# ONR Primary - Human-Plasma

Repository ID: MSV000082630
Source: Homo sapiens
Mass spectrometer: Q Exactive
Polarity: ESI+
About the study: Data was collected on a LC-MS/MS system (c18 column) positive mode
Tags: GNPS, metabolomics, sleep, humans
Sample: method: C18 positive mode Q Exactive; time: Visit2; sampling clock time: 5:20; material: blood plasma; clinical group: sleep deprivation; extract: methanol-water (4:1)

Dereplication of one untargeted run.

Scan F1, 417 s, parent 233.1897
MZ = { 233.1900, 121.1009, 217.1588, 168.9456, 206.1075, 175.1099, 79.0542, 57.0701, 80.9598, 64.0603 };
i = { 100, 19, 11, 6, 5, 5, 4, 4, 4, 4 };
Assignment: Composition C16H25O+; not identified further.
Fragment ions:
  m/z 57.0701 C4H9+
  m/z 79.0542 C6H7+
  m/z 121.1009 C9H13+
  m/z 217.1588 C15H21O+
  m/z 233.1900 C16H25O+ (precursor)
Structure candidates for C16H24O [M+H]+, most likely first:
  CC1C(CCCO)C2CC1C1C3C=CC(C3)C21: 14%
  CC(C=O)=CCCCC1(C)C2CC3C(C2)C31C (in silico): 6%
  CCC1C(CCO)C2CC1C1C3C=CC(C3)C21: 5%
  other: 75%

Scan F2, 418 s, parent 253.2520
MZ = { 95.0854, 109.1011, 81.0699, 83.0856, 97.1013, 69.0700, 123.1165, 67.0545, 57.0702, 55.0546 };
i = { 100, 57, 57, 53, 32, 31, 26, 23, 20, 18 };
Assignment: Composition C17H33O+; not identified further.
Fragment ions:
  m/z 55.0546 C4H7+
  m/z 57.0702 C4H9+
  m/z 67.0545 C5H7+
  m/z 69.0700 C5H9+
  m/z 81.0699 C6H9+
  m/z 83.0856 C6H11+
  m/z 95.0854 C7H11+
  m/z 97.1013 C7H13+
  m/z 109.1011 C8H13+
  m/z 123.1165 C9H15+

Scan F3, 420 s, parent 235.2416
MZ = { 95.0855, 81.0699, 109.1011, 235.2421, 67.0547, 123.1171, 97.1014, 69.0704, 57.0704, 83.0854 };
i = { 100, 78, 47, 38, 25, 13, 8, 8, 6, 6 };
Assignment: Composition C17H31+; not identified further.
Fragment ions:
  m/z 57.0704 C4H9+
  m/z 67.0547 C5H7+
  m/z 69.0704 C5H9+
  m/z 81.0699 C6H9+
  m/z 83.0854 C6H11+
  m/z 95.0855 C7H11+
  m/z 97.1014 C7H13+
  m/z 109.1011 C8H13+
  m/z 123.1171 C9H15+
  m/z 235.2421 C17H31+ (precursor)
Structure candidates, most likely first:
  heptadeca-8,10-dien-7-ol, CCCCCCC=CC=CC(O)CCCCCC as [M+H-H2O]+: 14%
  heptadeca-9,11-dien-8-ol, CCCCCC=CC=CC(O)CCCCCCC as [M+H-H2O]+: 14%
  heptadeca-7,9-dien-6-ol, CCCCCCCC=CC=CC(O)CCCCC as [M+H-H2O]+: 13%
  3Z,6Z,9Z-Heptadecatriene, CCC=CCC=CCC=CCCCCCCC as [M+H]+: 8%
  other: 51%
